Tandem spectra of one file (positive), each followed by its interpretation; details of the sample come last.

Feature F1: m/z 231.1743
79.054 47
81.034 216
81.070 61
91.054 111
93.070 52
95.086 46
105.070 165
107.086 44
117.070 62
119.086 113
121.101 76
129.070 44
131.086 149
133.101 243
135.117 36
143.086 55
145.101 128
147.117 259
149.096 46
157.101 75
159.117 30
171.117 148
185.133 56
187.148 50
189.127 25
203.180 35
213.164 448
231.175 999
Ion formula C16H23O+; adduct and structure open. Observed at 9.1 min.
Peak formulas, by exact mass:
- 79.054 = C6H7+
- 81.034 = C5H5O+
- 81.070 = C6H9+
- 91.054 = C7H7+
- 93.070 = C7H9+
- 95.086 = C7H11+
- 105.070 = C8H9+
- 107.086 = C8H11+
- 117.070 = C9H9+
- 119.086 = C9H11+
- 121.101 = C9H13+
- 129.070 = C10H9+
- 131.086 = C10H11+
- 133.101 = C10H13+ (C6H10O lost)
- 135.117 = C10H15+ (C6H8O lost)
- 143.086 = C11H11+ (C5H12O lost)
- 145.101 = C11H13+ (C5H10O lost)
- 147.117 = C11H15+ (C5H8O lost)
- 149.096 = C10H13O+ (C6H10 lost)
- 157.101 = C12H13+ (C4H10O lost)
- 159.117 = C12H15+ (C4H8O lost)
- 171.117 = C13H15+ (C3H8O lost)
- 185.133 = C14H17+ (C2H6O lost)
- 187.148 = C14H19+ (C2H4O lost)
- 189.127 = C13H17O+ (C3H6 lost)
- 203.180 = C15H23+ (CO lost)
- 213.164 = C16H21+ (H2O lost)
- 231.175 = C16H23O+ precursor

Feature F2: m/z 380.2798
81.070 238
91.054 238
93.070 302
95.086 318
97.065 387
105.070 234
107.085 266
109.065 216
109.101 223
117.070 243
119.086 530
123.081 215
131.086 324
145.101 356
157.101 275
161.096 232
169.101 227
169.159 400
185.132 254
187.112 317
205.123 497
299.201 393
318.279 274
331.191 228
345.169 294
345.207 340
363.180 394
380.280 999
Ion formula C22H38NO4+; adduct and structure open. Observed at 9.2 min.
Peak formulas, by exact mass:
- 81.070 = C6H9+
- 91.054 = C7H7+
- 93.070 = C7H9+
- 95.086 = C7H11+
- 97.065 = C6H9O+
- 105.070 = C8H9+
- 107.085 = C8H11+
- 109.065 = C7H9O+
- 109.101 = C8H13+
- 117.070 = C9H9+
- 119.086 = C9H11+
- 123.081 = C8H11O+
- 131.086 = C10H11+
- 145.101 = C11H13+
- 157.101 = C12H13+
- 161.096 = C11H13O+
- 169.101 = C13H13+
- 169.159 = C11H21O+
- 185.132 = C14H17+
- 187.112 = C13H15O+
- 205.123 = C13H17O2+
- 299.201 = C20H27O2+ (C2H11NO2 lost)
- 318.279 = C21H36NO+ (CH2O3 lost)
- 380.280 = C22H38NO4+ precursor

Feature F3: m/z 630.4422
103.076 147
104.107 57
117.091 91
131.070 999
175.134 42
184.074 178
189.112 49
Ion C30H64NO12+, likely [M+NH4]+ of C30H60O12; structure open. Observed at 9.0 min.
Peak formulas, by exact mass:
- 103.076 = C5H11O2+
- 117.091 = C6H13O2+
- 131.070 = C6H11O3+
- 184.074 = C9H12O4+•
- 189.112 = C9H17O4+
Chance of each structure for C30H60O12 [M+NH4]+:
- CC(O)COC(C)COC(C)COC(C)COC(C)COC(C)COC(C)COC(C)COC(C)COC(C)C(=O)O (in silico), p=0.09
- CC(O)COC(C)COC(C)COC(C)COC(C)COC(C)COC(C)COC(C)COC(C)COCCC(=O)O, p=0.06
- none of these, p=0.85

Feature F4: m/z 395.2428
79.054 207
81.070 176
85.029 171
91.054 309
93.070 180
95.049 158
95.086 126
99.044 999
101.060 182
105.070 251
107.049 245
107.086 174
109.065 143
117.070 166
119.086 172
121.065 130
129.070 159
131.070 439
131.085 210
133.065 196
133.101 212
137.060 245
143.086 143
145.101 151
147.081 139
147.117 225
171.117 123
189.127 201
Ion C22H35O6+, likely [M+H]+ of C22H34O6; structure open. Observed at 9.4 min.
Peak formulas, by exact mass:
- 79.054 = C6H7+
- 81.070 = C6H9+
- 85.029 = C4H5O2+
- 91.054 = C7H7+
- 93.070 = C7H9+
- 95.049 = C6H7O+
- 95.086 = C7H11+
- 99.044 = C5H7O2+
- 101.060 = C5H9O2+
- 105.070 = C8H9+
- 107.049 = C7H7O+
- 107.086 = C8H11+
- 109.065 = C7H9O+
- 117.070 = C9H9+
- 119.086 = C9H11+
- 121.065 = C8H9O+
- 129.070 = C10H9+
- 131.070 = C6H11O3+
- 131.085 = C10H11+
- 133.065 = C9H9O+
- 133.101 = C10H13+
- 137.060 = C8H9O2+
- 143.086 = C11H11+
- 145.101 = C11H13+
- 147.081 = C10H11O+
- 147.117 = C11H15+
- 171.117 = C13H15+
- 189.127 = C13H17O+

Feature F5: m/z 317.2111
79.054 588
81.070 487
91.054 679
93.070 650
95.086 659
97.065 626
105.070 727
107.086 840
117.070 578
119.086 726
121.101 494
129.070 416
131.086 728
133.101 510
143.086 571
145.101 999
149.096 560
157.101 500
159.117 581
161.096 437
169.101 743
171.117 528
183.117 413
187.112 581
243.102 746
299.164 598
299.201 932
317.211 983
Ion formula C20H29O3+; adduct and structure open. Observed at 9.3 min.
Peak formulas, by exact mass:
- 79.054 = C6H7+
- 81.070 = C6H9+
- 91.054 = C7H7+
- 93.070 = C7H9+
- 95.086 = C7H11+
- 97.065 = C6H9O+
- 105.070 = C8H9+
- 107.086 = C8H11+
- 117.070 = C9H9+
- 119.086 = C9H11+
- 121.101 = C9H13+
- 129.070 = C10H9+
- 131.086 = C10H11+
- 133.101 = C10H13+
- 143.086 = C11H11+
- 145.101 = C11H13+
- 149.096 = C10H13O+
- 157.101 = C12H13+
- 159.117 = C12H15+
- 161.096 = C11H13O+
- 169.101 = C13H13+
- 171.117 = C13H15+
- 183.117 = C14H15+
- 187.112 = C13H15O+
- 299.201 = C20H27O2+ (H2O lost)
- 317.211 = C20H29O3+ precursor

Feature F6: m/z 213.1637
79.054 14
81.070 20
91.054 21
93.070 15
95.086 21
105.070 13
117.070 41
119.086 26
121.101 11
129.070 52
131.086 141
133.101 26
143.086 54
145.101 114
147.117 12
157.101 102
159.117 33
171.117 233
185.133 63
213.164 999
Ion formula C16H21+; adduct and structure open. Observed at 9.0 min.
Peak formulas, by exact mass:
- 79.054 = C6H7+
- 81.070 = C6H9+
- 91.054 = C7H7+
- 93.070 = C7H9+
- 95.086 = C7H11+
- 105.070 = C8H9+
- 117.070 = C9H9+ (C7H12 lost)
- 119.086 = C9H11+ (C7H10 lost)
- 121.101 = C9H13+ (C7H8 lost)
- 129.070 = C10H9+ (C6H12 lost)
- 131.086 = C10H11+ (C6H10 lost)
- 133.101 = C10H13+ (C6H8 lost)
- 143.086 = C11H11+ (C5H10 lost)
- 145.101 = C11H13+ (C5H8 lost)
- 147.117 = C11H15+ (C5H6 lost)
- 157.101 = C12H13+ (C4H8 lost)
- 159.117 = C12H15+ (C4H6 lost)
- 171.117 = C13H15+ (C3H6 lost)
- 185.133 = C14H17+ (C2H4 lost)
- 213.164 = C16H21+ precursor

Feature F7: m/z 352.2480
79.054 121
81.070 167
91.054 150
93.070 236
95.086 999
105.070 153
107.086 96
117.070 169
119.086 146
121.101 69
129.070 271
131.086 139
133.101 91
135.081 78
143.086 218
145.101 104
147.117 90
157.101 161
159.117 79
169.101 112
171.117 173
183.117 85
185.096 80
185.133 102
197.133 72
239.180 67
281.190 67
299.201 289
Ion C20H34NO4+, likely [M+NH4]+ of C20H30O4; structure open. Observed at 9.0 min.
Peak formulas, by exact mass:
- 79.054 = C6H7+
- 81.070 = C6H9+
- 91.054 = C7H7+
- 93.070 = C7H9+
- 95.086 = C7H11+
- 105.070 = C8H9+
- 107.086 = C8H11+
- 117.070 = C9H9+
- 119.086 = C9H11+
- 121.101 = C9H13+
- 129.070 = C10H9+
- 131.086 = C10H11+
- 133.101 = C10H13+
- 135.081 = C9H11O+
- 143.086 = C11H11+
- 145.101 = C11H13+
- 147.117 = C11H15+
- 157.101 = C12H13+
- 159.117 = C12H15+
- 169.101 = C13H13+
- 171.117 = C13H15+
- 183.117 = C14H15+
- 185.096 = C13H13O+
- 185.133 = C14H17+
- 239.180 = C18H23+
- 281.190 = C20H25O+ (H9NO3 lost)
- 299.201 = C20H27O2+ (2 H2O + NH3 lost)

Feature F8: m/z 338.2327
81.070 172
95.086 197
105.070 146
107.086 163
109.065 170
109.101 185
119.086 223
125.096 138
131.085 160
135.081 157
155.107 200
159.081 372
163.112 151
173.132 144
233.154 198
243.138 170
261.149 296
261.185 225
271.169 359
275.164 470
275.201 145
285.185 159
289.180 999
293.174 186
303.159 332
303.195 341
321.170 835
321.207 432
Ion C19H32NO4+, likely [M+NH4]+ of C19H28O4; structure open. Observed at 9.0 min.
Peak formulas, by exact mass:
- 81.070 = C6H9+
- 95.086 = C7H11+
- 105.070 = C8H9+
- 107.086 = C8H11+
- 109.065 = C7H9O+
- 109.101 = C8H13+
- 119.086 = C9H11+
- 125.096 = C8H13O+
- 131.085 = C10H11+
- 135.081 = C9H11O+
- 155.107 = C9H15O2+
- 159.081 = C11H11O+
- 163.112 = C11H15O+
- 173.132 = C13H17+
- 233.154 = C15H21O2+
- 243.138 = C16H19O2+ (C3H13NO2 lost)
- 261.149 = C16H21O3+ (C3H11NO lost)
- 261.185 = C17H25O2+ (C2H7NO2 lost)
- 271.169 = C18H23O2+ (CH9NO2 lost)
- 275.164 = C17H23O3+ (C2H9NO lost)
- 275.201 = C18H27O2+ (CH5NO2 lost)
- 285.185 = C19H25O2+ (2 H2O + NH3 lost)
- 289.180 = C18H25O3+ (CH7NO lost)
- 293.174 = C17H25O4+ (C2H7N lost)
- 303.195 = C19H27O3+ (H2O + NH3 lost)
- 321.207 = C19H29O4+ (NH3 lost)

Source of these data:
Source given for the study: Ocean Environmental Samples
Mass spectrometer: Q Exactive
Study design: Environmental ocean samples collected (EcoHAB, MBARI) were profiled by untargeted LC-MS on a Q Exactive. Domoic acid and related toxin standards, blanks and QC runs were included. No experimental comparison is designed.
Sample: method: Q Exactive
Data set: 220420 EcoHABMBARI0421 EnvMetabOrbi
